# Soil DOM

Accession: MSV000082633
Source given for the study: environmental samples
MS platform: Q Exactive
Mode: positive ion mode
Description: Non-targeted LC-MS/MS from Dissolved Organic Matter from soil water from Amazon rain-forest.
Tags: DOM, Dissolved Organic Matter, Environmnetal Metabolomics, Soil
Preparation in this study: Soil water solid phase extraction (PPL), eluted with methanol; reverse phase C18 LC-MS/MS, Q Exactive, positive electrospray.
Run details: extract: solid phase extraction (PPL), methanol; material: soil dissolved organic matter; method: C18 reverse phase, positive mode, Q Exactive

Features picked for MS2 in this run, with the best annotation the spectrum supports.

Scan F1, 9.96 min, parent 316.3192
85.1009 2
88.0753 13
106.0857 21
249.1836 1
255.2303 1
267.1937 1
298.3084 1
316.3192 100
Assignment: Ion formula C19H42NO2+; adduct and structure open.
Fragment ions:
  85.1009: C6H13+
  298.3084: C19H40NO+ (H2O lost)
  316.3192: precursor

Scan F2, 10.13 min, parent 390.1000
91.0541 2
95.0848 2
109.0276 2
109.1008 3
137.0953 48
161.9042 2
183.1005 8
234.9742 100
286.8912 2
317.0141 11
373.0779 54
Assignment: Not annotated.

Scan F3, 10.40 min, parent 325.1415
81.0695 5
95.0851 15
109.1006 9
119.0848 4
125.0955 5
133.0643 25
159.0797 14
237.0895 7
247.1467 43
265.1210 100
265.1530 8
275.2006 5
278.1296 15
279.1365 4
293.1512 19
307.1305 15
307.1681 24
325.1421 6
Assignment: Ion formula C20H21O4+; adduct and structure open.
Fragment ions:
  81.0695: C6H9+
  95.0851: C7H11+
  109.1006: C8H13+
  119.0848: C9H11+
  125.0955: C8H13O+
  133.0643: C9H9O+
  159.0797: C11H11O+
  237.0895: C16H13O2+ (C4H8O2 lost)
  247.1467: C19H19+ (CH2O4 lost)
  265.1210: C18H17O2+ (C2H4O2 lost)
  278.1296: C19H18O2+•
  307.1305: C20H19O3+ (H2O lost)
  325.1421: precursor

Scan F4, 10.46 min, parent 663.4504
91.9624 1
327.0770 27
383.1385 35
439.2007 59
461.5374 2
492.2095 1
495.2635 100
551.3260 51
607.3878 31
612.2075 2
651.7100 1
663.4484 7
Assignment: Neutral formula C42H63O4P ([M+H]+); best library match Tris(2,4-di-tert-butylphenyl)phosphate, SMILES CC(C)(C)c1ccc(OP(=O)(Oc2ccc(C(C)(C)C)cc2C(C)(C)C)Oc2ccc(C(C)(C)C)cc2C(C)(C)C)c(C(C)(C)C)c1. (Organic phosphoric acids and derivatives).
Fragment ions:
  383.1385: C22H24O4P+
  439.2007: C26H32O4P+
  495.2635: C30H40O4P+
  551.3260: C34H48O4P+
  607.3878: C38H56O4P+ (C4H8 lost)
  663.4484: precursor

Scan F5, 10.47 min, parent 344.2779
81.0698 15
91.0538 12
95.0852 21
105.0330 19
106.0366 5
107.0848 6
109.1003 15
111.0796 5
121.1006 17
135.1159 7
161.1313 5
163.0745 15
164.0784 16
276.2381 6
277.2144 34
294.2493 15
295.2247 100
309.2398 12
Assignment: Likely formula C19H34O4 ([M+NH4]+, ion C19H38NO4+).
Fragment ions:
  81.0698: C6H9+
  91.0538: C7H7+
  95.0852: C7H11+
  105.0330: C7H5O+
  107.0848: C8H11+
  109.1003: C8H13+
  111.0796: C7H11O+
  121.1006: C9H13+
  135.1159: C10H15+
  161.1313: C12H17+
  163.0745: C10H11O2+
  277.2144: C18H29O2+ (CH9NO2 lost)
  295.2247: C18H31O3+ (CH7NO lost)

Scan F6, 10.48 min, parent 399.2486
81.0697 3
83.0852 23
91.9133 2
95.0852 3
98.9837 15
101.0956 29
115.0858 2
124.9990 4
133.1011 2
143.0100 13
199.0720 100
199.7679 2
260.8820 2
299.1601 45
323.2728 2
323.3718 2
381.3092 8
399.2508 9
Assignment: C18H39O7P, seen as [M+H]+. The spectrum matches Tri(butoxyethyl)phosphate, CCCCOCCOP(=O)(OCCOCCCC)OCCOCCCC (MSI level 2). Class: Organic phosphoric acids and derivatives.
Fragment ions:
  83.0852: C6H11+
  98.9837: H4O4P+
  101.0956: C6H13O+ (*CCOCCCC)
  124.9990: C2H6O4P+
  143.0100: C2H8O5P+
  199.0720: C6H16O5P+
  299.1601: C12H28O6P+ (*OP(=O)(OCCOCCCC)OCCOCCCC)
  399.2508: precursor

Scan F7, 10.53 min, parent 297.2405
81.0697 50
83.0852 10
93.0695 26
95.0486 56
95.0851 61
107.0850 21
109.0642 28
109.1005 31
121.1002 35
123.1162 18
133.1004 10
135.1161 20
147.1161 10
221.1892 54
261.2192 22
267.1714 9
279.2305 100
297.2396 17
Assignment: Ion formula C18H33O3+; adduct and structure open.
Fragment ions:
  81.0697: C6H9+
  83.0852: C6H11+
  93.0695: C7H9+
  95.0486: C6H7O+
  95.0851: C7H11+
  107.0850: C8H11+
  109.0642: C7H9O+
  109.1005: C8H13+
  121.1002: C9H13+
  123.1162: C9H15+
  133.1004: C10H13+
  135.1161: C10H15+
  147.1161: C11H15+
  221.1892: C15H25O+ (C3H8O2 lost)
  261.2192: C18H29O+ (2 H2O lost)
  279.2305: C18H31O2+ (H2O lost)
  297.2396: precursor

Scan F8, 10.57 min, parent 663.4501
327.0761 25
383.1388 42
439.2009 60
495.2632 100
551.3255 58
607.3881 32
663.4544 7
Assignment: Level 2: Tris(2,4-di-tert-butylphenyl)phosphate | C42H63O4P | [M+H]+ | CC(C)(C)c1ccc(OP(=O)(Oc2ccc(C(C)(C)C)cc2C(C)(C)C)Oc2ccc(C(C)(C)C)cc2C(C)(C)C)c(C(C)(C)C)c1. Belongs to Organic phosphoric acids and derivatives.
Fragment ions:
  383.1388: C22H24O4P+
  439.2009: C26H32O4P+
  495.2632: C30H40O4P+
  551.3255: C34H48O4P+
  607.3881: C38H56O4P+ (C4H8 lost)
  663.4544: precursor

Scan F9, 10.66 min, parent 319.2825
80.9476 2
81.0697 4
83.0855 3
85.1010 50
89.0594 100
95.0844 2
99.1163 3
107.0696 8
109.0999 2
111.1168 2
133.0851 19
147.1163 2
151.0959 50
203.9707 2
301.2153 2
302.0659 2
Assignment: [M+H]+ of C18H38O4. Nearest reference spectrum Triethylene Glycol Monododecyl Ether, CCCCCCCCCCCCOCCOCCOCCO; the fit is partial, so an isomer is as likely. Chain, branch and double-bond positions are not determined.
Fragment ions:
  85.1010: C6H13+
  99.1163: C7H15+
  107.0696: C4H11O3+
  111.1168: C8H15+
  151.0959: C6H15O4+

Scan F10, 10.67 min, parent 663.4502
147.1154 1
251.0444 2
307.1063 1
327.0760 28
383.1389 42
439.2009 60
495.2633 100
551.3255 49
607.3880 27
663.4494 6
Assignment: Putatively Tris(2,4-di-tert-butylphenyl)phosphate (C42H63O4P, [M+H]+): CC(C)(C)c1ccc(OP(=O)(Oc2ccc(C(C)(C)C)cc2C(C)(C)C)Oc2ccc(C(C)(C)C)cc2C(C)(C)C)c(C(C)(C)C)c1. (Organic acids and derivatives > Organic phosphoric acids and derivatives).
Fragment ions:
  383.1389: C22H24O4P+
  439.2009: C26H32O4P+
  495.2633: C30H40O4P+
  551.3255: C34H48O4P+
  607.3880: C38H56O4P+ (C4H8 lost)
  663.4494: precursor

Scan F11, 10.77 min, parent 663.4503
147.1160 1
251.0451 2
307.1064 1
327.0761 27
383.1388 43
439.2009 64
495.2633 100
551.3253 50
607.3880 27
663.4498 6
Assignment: [M+H]+, C42H63O4P, CC(C)(C)c1ccc(OP(=O)(Oc2ccc(C(C)(C)C)cc2C(C)(C)C)Oc2ccc(C(C)(C)C)cc2C(C)(C)C)c(C(C)(C)C)c1, Tris(2,4-di-tert-butylphenyl)phosphate [level 2] Isomers are not excluded. Compound class: Organic phosphoric acids and derivatives.
Fragment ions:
  383.1388: C22H24O4P+
  439.2009: C26H32O4P+
  495.2633: C30H40O4P+
  551.3253: C34H48O4P+
  607.3880: C38H56O4P+ (C4H8 lost)
  663.4498: precursor

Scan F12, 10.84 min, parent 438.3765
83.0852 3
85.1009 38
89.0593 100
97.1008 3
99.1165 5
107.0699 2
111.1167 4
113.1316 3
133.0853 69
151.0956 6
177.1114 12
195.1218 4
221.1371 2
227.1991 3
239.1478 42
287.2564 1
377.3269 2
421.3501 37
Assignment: Likely formula C23H48O6 ([M+NH4]+, ion C23H52NO6+). Likely class: Organooxygen compounds.
Ranked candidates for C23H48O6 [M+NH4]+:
  2-[2-[2-[2-(2-tridecoxyethoxy)ethoxy]ethoxy]ethoxy]ethanol, CCCCCCCCCCCCCOCCOCCOCCOCCOCCO 30%
  none of these 70%
Fragment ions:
  85.1009: C6H13+
  99.1165: C7H15+
  151.0956: C6H15O4+
  239.1478: C10H23O6+
  421.3501: C23H49O6+ (NH3 lost)
